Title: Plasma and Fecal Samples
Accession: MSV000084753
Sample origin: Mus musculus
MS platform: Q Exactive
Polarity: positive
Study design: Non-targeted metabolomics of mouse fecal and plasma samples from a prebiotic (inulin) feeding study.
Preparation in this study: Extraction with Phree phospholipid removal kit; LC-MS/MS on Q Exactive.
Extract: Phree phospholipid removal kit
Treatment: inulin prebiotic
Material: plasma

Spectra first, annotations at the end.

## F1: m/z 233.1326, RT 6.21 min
233.1328,100.0 C18H17+ precursor
91.0549,40.1 C7H7+
105.0704,22.5 C8H9+
117.0703,19.1 C9H9+
191.0858,14.8 C15H11+ (C3H6 lost)
218.1093,14.0 C17H14+•
205.1015,11.0 C16H13+ (C2H4 lost)
155.0858,8.9 C12H11+ (C6H6 lost)
204.0935,5.0 C16H12+•
178.0779,3.3
203.0856,3.3 C16H11+ (C2H6 lost)
129.0702,2.2 C10H9+
192.0932,1.6
141.0700,1.5
179.0860,1.4
115.0549,1.2
231.1178,1.2
215.0887,1.1
103.0548,1.0
## F2: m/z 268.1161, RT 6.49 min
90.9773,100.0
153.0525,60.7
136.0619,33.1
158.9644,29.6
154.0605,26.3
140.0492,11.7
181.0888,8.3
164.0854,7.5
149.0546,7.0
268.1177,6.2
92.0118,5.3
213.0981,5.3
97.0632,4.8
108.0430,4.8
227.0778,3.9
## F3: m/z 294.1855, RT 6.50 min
233.1328,100.0 C18H17+ (C2H7NO lost)
91.0549,55.1 C7H7+
117.0703,38.5 C9H9+
105.0704,37.6 C8H9+
294.1855,33.6 C20H24NO+ precursor
191.0857,20.7 C15H11+
155.0857,12.3 C12H11+
218.1096,10.0 C17H14+•
205.1017,7.2 C16H13+ (C4H11NO lost)
178.0776,4.1
179.0859,4.0
129.0706,2.8
204.0935,2.5
## F4: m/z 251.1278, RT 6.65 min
149.0599,100.0 C9H9O2+
205.1226,98.0 C13H17O2+ (CH2O2 lost)
233.1174,94.9 C14H17O3+ (H2O lost)
121.0288,14.6 C7H5O2+
251.1255,6.4 C14H19O4+ precursor
204.9581,3.1
177.0910,2.6
## F5: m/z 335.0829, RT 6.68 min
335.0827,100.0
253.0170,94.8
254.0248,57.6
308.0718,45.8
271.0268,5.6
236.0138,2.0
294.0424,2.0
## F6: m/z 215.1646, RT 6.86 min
95.0861,100.0 C7H11+
215.1641,60.9 C12H23O3+ precursor
81.0706,42.3 C6H9+
151.1484,38.2
109.1017,33.6 C8H13+
83.0862,30.5 C6H11+
121.1015,28.6 C9H13+ (C3H10O3 lost)
161.1327,28.4 C12H17+ (3 H2O lost)
93.0705,13.0 C7H9+
133.1016,12.1 C10H13+ (C2H10O3 lost)
105.0704,9.4 C8H9+
97.0654,6.7 C6H9O+
169.1587,6.6
97.1016,6.5 C7H13+
85.0653,6.0 C5H9O+
197.1535,5.6
79.0548,5.2 C6H7+
91.0546,4.5 C7H7+
119.0856,4.5 C9H11+ (C3H12O3 lost)
87.0811,4.4 C5H11O+
132.9029,4.3
135.1172,3.9 C10H15+ (C2H8O3 lost)
## F7: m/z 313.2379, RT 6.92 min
295.2270,100.0 C18H31O3+ (H2O lost)
113.0966,88.6 C7H13O+
85.1019,71.3 C6H13+
248.9009,52.7
277.2173,49.6 C18H29O2+ (2 H2O lost)
214.0323,47.5
95.0861,46.1 C7H11+
81.0707,37.1 C6H9+
121.1016,36.1 C9H13+
141.1276,33.2 C9H17O+
266.9115,31.7
165.1281,27.5 C11H17O+
139.1121,25.7 C9H15O+
93.0705,23.1 C7H9+
97.1020,23.0 C7H13+
192.9114,20.1
83.0862,20.0 C6H11+
107.0859,19.7 C8H11+
155.1069,19.6 C9H15O2+
109.1017,18.8 C8H13+
147.1169,18.1 C11H15+
183.1383,16.7 C11H19O2+
## F8: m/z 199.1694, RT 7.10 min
199.1693,100.0 C12H23O2+ precursor
81.0706,60.2 C6H9+
107.0861,38.4 C8H11+ (C4H12O2 lost)
163.1483,32.2 C12H19+ (2 H2O lost)
123.1171,24.5 C9H15+ (C3H8O2 lost)
121.1016,23.8 C9H13+ (C3H10O2 lost)
95.0861,21.6 C7H11+
93.0705,18.9 C7H9+
83.0861,13.4 C6H11+
85.0654,13.1 C5H9O+
99.0810,10.8 C6H11O+
153.1029,10.1
135.1171,9.5 C10H15+ (C2H8O2 lost)
79.0548,9.0 C6H7+
97.1016,7.6 C7H13+
125.0030,7.4
109.1017,7.2 C8H13+ (C4H10O2 lost)
181.0977,5.0
106.9922,4.9
111.0807,4.0 C7H11O+ (C5H12O lost)
125.0704,3.2
135.0809,3.1
## F9: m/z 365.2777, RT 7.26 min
365.2774,100.0 C19H38N2NaO3+ precursor
307.2721,51.0 C17H36N2NaO+ (C2H2O2 lost)
319.1433,42.0
262.2145,41.9 C15H29NNaO+
301.1325,41.2
126.0529,40.6 C4H9NNaO2+
240.2323,24.1 C15H30NO+
283.1216,14.4
265.1120,3.9
324.1501,3.3
282.9036,3.2
227.0969,2.2
253.1116,2.2
90.9773,1.9
128.9356,1.8
91.9352,1.6
## F10: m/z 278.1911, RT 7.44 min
278.1905,100.0 C20H24N+ precursor
233.1327,34.8 C18H17+ (C2H7N lost)
91.0549,27.3 C7H7+
117.0702,21.9 C9H9+
105.0703,21.1 C8H9+
191.0853,13.3 C15H11+ (C5H13N lost)
213.9227,6.7
155.0851,6.6 C12H11+
218.1094,6.6 C17H14+•
84.0814,5.4 C5H10N+
205.1013,3.9 C16H13+ (C4H11N lost)
179.0855,3.1 C14H11+ (C6H13N lost)
193.1016,2.5 C15H13+ (C5H11N lost)
90.9773,2.3
129.0701,2.0 C10H9+
183.9122,1.7
236.9394,1.6
136.9266,1.6
247.8645,1.3
## F11: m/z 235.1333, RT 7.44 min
161.0963,100.0 C11H13O+ (C3H6O2 lost)
133.0651,40.2 C9H9O+
135.0807,13.0 C9H11O+
170.9579,9.4
152.9475,8.9
107.0496,8.2 C7H7O+
235.1348,4.4 C14H19O3+ precursor
189.1276,4.4 C13H17O+ (CH2O2 lost)
105.0702,2.5
113.0604,2.4
165.0913,2.2
## F12: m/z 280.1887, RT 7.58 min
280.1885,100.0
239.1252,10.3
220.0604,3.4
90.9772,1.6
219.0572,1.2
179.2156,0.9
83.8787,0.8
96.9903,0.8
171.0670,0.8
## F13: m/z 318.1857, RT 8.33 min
318.1854,100.0 C22H24NO+ precursor
233.1328,28.7 C18H17+ (C4H7NO lost)
91.0549,28.7 C7H7+
105.0704,25.9 C8H9+
117.0703,22.4 C9H9+
191.0860,17.7 C15H11+
155.0858,8.7 C12H11+
218.1092,7.1 C17H14+•
205.1016,6.7 C16H13+
230.9569,5.7
179.0858,5.0 C14H11+
212.9466,4.7
178.0777,3.4 C14H10+•
193.1018,2.5 C15H13+
129.0701,2.0 C10H9+
233.1093,1.7
141.0709,1.7 C11H9+
84.9607,1.7
295.0755,1.6
204.0927,1.5
307.1849,1.4
81.0706,1.3 C6H9+
## F14: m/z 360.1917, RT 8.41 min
150.0552,100.0 C8H8NO2+
164.0708,32.8 C9H10NO2+
106.0657,17.6 C7H8N+
301.1185,15.5 C16H17N2O4+ (C3H9N lost)
319.1290,14.5
132.0446,7.1 C8H6NO+
## F15: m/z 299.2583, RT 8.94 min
81.0707,100.0 C6H9+
95.0862,84.7 C7H11+
97.1018,73.9 C7H13+
83.0863,67.7 C6H11+
109.1016,54.2 C8H13+
141.1277,48.0 C9H17O+
245.2272,46.6 C18H29+ (3 H2O lost)
155.1430,41.0 C10H19O+
263.2381,33.9 C18H31O+ (2 H2O lost)
123.1173,31.1 C9H15+
299.2593,30.6 C18H35O3+ precursor
133.1015,30.1 C10H13+
111.1173,29.5 C8H15+
85.1018,27.1 C6H13+
137.1327,24.6 C10H17+
147.1173,23.6 C11H15+
107.0864,21.4 C8H11+
253.2543,20.7
121.1020,20.1 C9H13+
93.0707,17.7 C7H9+
119.0866,17.6 C9H11+
135.1175,16.6 C10H15+
## F16: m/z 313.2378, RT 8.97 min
295.2269,100.0 C18H31O3+ (H2O lost)
277.2166,50.3 C18H29O2+ (2 H2O lost)
95.0861,21.5 C7H11+
107.0860,16.8 C8H11+
248.9005,15.3
109.1017,14.7 C8H13+
81.0707,13.1 C6H9+
231.2109,11.3 C17H27+ (CH6O4 lost)
266.9114,10.1
93.0705,9.9 C7H9+
79.0550,9.1 C6H7+
119.0860,9.1 C9H11+
83.0861,9.0 C6H11+
121.1015,8.8 C9H13+
135.1168,8.6 C10H15+
133.1016,8.2 C10H13+
99.0810,8.1 C6H11O+
151.1119,8.0 C10H15O+
97.1018,7.2 C7H13+
91.0548,7.0 C7H7+
313.2354,6.5 C18H33O4+ precursor
85.1019,6.5 C6H13+
## F17: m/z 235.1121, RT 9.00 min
217.1014,100.0 C17H13+ (H2O lost)
235.1119,49.2 C17H15O+ precursor
202.0779,11.5 C16H10+•
91.0548,5.7 C7H7+
193.1013,4.9 C15H13+ (C2H2O lost)
170.9580,2.5
## F18: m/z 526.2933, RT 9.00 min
385.2741,100.0 C25H37O3+
142.0265,76.7 C2H9NO4P+
91.0548,28.4 C7H7+
93.0704,22.2 C7H9+
79.0547,20.4 C6H7+
119.0856,18.6 C9H11+
105.0701,18.4 C8H9+
98.9847,18.0 H4O4P+
131.0859,16.9 C10H11+
526.2898,16.5 C27H45NO7P+ precursor
107.0859,15.2 C8H11+
95.0862,14.7 C7H11+
81.0707,13.9 C6H9+
117.0703,12.4 C9H9+
145.1014,12.3 C11H13+
121.1017,10.9 C9H13+
171.1170,10.7 C13H15+
133.1016,10.1 C10H13+
354.2796,9.1 C24H36NO+
143.0855,8.8 C11H11+
169.1016,7.1 C13H13+
173.1332,5.9 C13H17+
## F19: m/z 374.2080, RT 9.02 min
150.0552,100.0 C8H8NO2+
164.0708,43.3 C9H10NO2+
106.0656,19.1 C7H8N+
301.1185,15.1 C16H17N2O4+ (C4H11N lost)
319.1290,13.4
132.0446,9.1 C8H6NO+
206.1178,4.2 C12H16NO2+
257.1286,2.0
## F20: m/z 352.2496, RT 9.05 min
352.2488,100.0 C20H34NO4+ precursor
292.2272,57.4 C18H30NO2+ (C2H4O2 lost)
293.2116,48.4 C18H29O3+ (C2H5NO lost)
151.1119,32.7 C10H15O+
334.2388,24.6 C20H32NO3+ (H2O lost)
310.2393,19.2 C18H32NO3+ (C2H2O lost)
226.1442,15.1 C12H20NO3+
212.1654,14.0 C12H22NO2+
275.2013,12.1 C18H27O2+ (C2H7NO2 lost)
208.1336,11.7 C12H18NO2+
274.2164,10.9 C18H28NO+ (C2H6O3 lost)
177.1280,10.7 C12H17O+
194.1546,9.8 C12H20NO+
95.0864,9.6 C7H11+
99.0811,8.7 C6H11O+
236.1649,8.4 C14H22NO2+
93.0706,7.2 C7H9+
154.1230,7.0 C9H16NO+
293.1808,5.6
107.0496,5.1 C7H7O+
311.1895,5.1
161.0972,4.8 C11H13O+
## F21: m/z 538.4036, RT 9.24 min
142.0267,100.0 C2H9NO4P+
397.3831,27.4 C29H49+
147.1171,10.5 C11H15+
95.0863,8.3 C7H11+
161.1331,7.6 C12H17+
109.1015,7.4 C8H13+
81.0706,7.0 C6H9+
135.1171,7.0 C10H15+
149.1333,5.9 C11H17+
175.1483,5.0 C13H19+
119.0853,4.5 C9H11+
203.1798,4.3 C15H23+
107.0862,3.8 C8H11+
93.0707,3.3 C7H9+
105.0708,3.2 C8H9+
243.2101,3.2
217.1944,3.1
121.1015,3.0 C9H13+
189.1650,2.9 C14H21+
240.0681,2.9
345.7772,2.7
123.1168,2.6 C9H15+
## F22: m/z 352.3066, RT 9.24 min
89.0604,100.0
335.2798,40.9 C18H39O5+ (NH3 lost)
133.0862,39.6
195.1231,39.3 C8H19O5+
85.1019,23.2 C6H13+
177.1122,10.8
107.0709,7.1 C4H11O3+
229.2163,4.8
151.0968,4.4 C6H15O4+
99.1174,2.8
83.0862,2.6
97.1017,2.2
301.3076,2.1
## F23: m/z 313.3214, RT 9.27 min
282.2794,100.0 C18H36NO+ (CH5N lost)
296.2951,43.9 C19H38NO+ (NH3 lost)
313.3214,23.4 C19H41N2O+ precursor
295.2270,5.9
81.0708,5.7 C6H9+
277.2164,5.6
95.0862,5.1 C7H11+
83.0862,4.8 C6H11+
248.9013,4.6
97.1017,3.7
109.1016,3.4
266.9113,3.3
141.1277,3.1
220.9061,2.3
121.1013,2.3
85.1021,2.3
133.1014,2.3
249.2202,2.0
## F24: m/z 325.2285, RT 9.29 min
325.2280,100.0 C21H29N2O+ precursor
281.1652,48.6 C18H21N2O+ (C3H8 lost)
176.1073,20.8 C11H14NO+
296.1884,20.8 C19H24N2O+•
307.2624,3.2
95.0862,2.4 C7H11+
179.0862,2.3 C14H11+
148.0760,2.1 C9H10NO+
81.0704,1.8
297.1981,1.6
109.1014,1.4
293.2102,1.3
223.0762,1.2
123.1168,1.1
107.0862,1.0
## F25: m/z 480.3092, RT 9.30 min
339.2899,100.0 C21H39O3+
308.2952,15.8 C20H38NO+
155.0107,5.6 C3H8O5P+
462.2993,5.4 C23H45NO6P+ (H2O lost)
83.0863,4.8 C6H11+
95.0861,4.7 C7H11+
81.0707,4.6 C6H9+
265.2531,4.6 C18H33O+
109.1017,3.6
121.1016,3.4
97.1014,2.8
419.2562,2.8
135.1167,2.6
216.0631,2.4

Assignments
F1 (233.1326): Ion formula C18H17+; adduct and structure open.
F2 (268.1161): No confident match or formula.
F3 (294.1855): Ion formula C20H24NO+; adduct and structure open. Likely class: Dibenzocycloheptenes.
F4 (251.1278): C14H19O4+; most likely C14H18O4 as [M+H]+. No structure assigned. Likely class: Organooxygen compounds.
Chance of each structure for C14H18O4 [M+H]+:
  5-(4-ethoxyphenyl)-3-methyl-5-oxopentanoic acid, CCOc1ccc(C(=O)CC(C)CC(=O)O)cc1: 0.22
  6-(4-ethoxyphenyl)-6-oxohexanoic acid, CCOc1ccc(C(=O)CCCCC(=O)O)cc1: 0.17
  something else: 0.61
F5 (335.0829): No annotation.
F6 (215.1646): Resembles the [M+H]+ spectrum of 3-Hydroxydecanoic acid (CCCCCCCC(O)CC(=O)O, m/z 189.1485); the precursor differs by +C2H2. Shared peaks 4, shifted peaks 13. Likely C12H22O3, observed as [M+H]+. The formula is firmer than the structure.
F7 (313.2379): Ion formula C18H33O4+; adduct and structure open.
F8 (199.1694): Ion formula C12H23O2+; adduct and structure open.
F9 (365.2777): Lauramidopropyl betaine, CCCCCCCCCCCC(=O)NCCC[N+](C)(C)CC(=O)[O-] or a close isomer (C19H38N2O3, [M+Na]+). Confidence 0.98.
Chance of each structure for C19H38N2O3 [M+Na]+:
  Lauramidopropyl betaine, CCCCCCCCCCCC(=O)NCCC[N+](C)(C)CC(=O)[O-]: 0.98
  something else: 0.02
F10 (278.1911): Ion formula C20H24N+; adduct and structure open. Likely class: Dibenzocycloheptenes. Confidence 1.00.
F11 (235.1333): Ion formula C14H19O3+; adduct and structure open. Confidence 1.00.
F12 (280.1887): Unknown.
F13 (318.1857): Ion formula C22H24NO+; adduct and structure open. Likely class: Dibenzocycloheptenes.
F14 (360.1917): C19H26N3O4+; most likely C19H22N2O4 as [M+NH4]+. No structure assigned. Likely class: Benzene and substituted derivatives.
Chance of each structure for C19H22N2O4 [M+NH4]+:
  COC(=O)Nc1ccc(Cc2ccc(NC(=O)OC(C)C)cc2)cc1 (in silico): 0.21
  CCCOC(=O)Nc1ccc(Cc2ccc(NC(=O)OC)cc2)cc1: 0.05
  something else: 0.74
F15 (299.2583): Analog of FA 18:2; mass difference +18.0106, +H2O. (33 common, 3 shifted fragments) That gives C18H35O3+. Probably water added: a hydrated form, or a less dehydrated ion of the same compound; the site is not known. The formula is firmer than the structure.
F16 (313.2378): C18H33O4+; most likely C18H32O4 as [M+H]+. No structure assigned. Confidence 0.78.
F17 (235.1121): C17H15O+; most likely C17H14O as [M+H]+. No structure assigned.
Chance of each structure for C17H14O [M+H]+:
  CC(=O)C1c2ccccc2C=Cc2ccccc21: 0.43
  CC12CC(=O)C(c3ccccc31)c1ccccc12: 0.08
  CC(=O)C12CC(c3ccccc31)c1ccccc12: 0.05
  CC(=O)c1ccccc1C1C=Cc2ccccc21 (in silico): 0.03
  something else: 0.41
F18 (526.2933): LPE 22:6, C27H44NO7P, [M+H]+; lysophosphatidylethanolamine by its class-specific fragments.
F19 (374.2080): C20H28N3O4+; most likely C20H24N2O4 as [M+NH4]+. No structure assigned. Likely class: Benzene and substituted derivatives. Confidence 0.98.
Chance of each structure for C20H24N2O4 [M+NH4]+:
  COC(=O)Nc1ccc(Cc2ccc(NC(=O)OC(C)(C)C)cc2)cc1 (in silico): 0.10
  CCCCOC(=O)Nc1ccc(Cc2ccc(NC(=O)OC)cc2)cc1: 0.05
  something else: 0.85
F20 (352.2496): Ion formula C20H34NO4+; adduct and structure open. Confidence 0.99.
F21 (538.4036): C31H56NO4P, [M+H]+: CCC(CCC(C)C1CCC2C3CC=C4CC(OP(=O)(O)OCCN)CCC4(C)C3CCC12C)C(C)C or an isomer (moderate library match).
F22 (352.3066): C18H42NO5+; most likely C18H38O5 as [M+NH4]+. No structure assigned. Likely class: Organooxygen compounds. Confidence 0.99.
Chance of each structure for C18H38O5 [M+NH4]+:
  2-[2-[2-(2-decoxyethoxy)ethoxy]ethoxy]ethanol, CCCCCCCCCCOCCOCCOCCOCCO: 0.37
  2-[2-[2-[2-(8-methylnonoxy)ethoxy]ethoxy]ethoxy]ethanol, CC(C)CCCCCCCOCCOCCOCCOCCO: 0.05
  something else: 0.58
F23 (313.3214): C19H41N2O+; most likely C19H40N2O as [M+H]+. No structure assigned. Likely class: Fatty Acyls. Confidence 0.96.
Chance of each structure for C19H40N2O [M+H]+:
  N-(3-aminopropyl)hexadecanamide, CCCCCCCCCCCCCCCC(=O)NCCCN: 0.05
  CCCCCCCCCCCCCCCC(=O)N(C)CCN (in silico): 0.05
  something else: 0.90
F24 (325.2285): Ion formula C21H29N2O+; adduct and structure open. Likely class: Benzene and substituted derivatives.
F25 (480.3092): Fragments are those of a lysophosphatidylethanolamine. Mass fits LPE 18:1, C23H46NO7P, as [M+H]+.
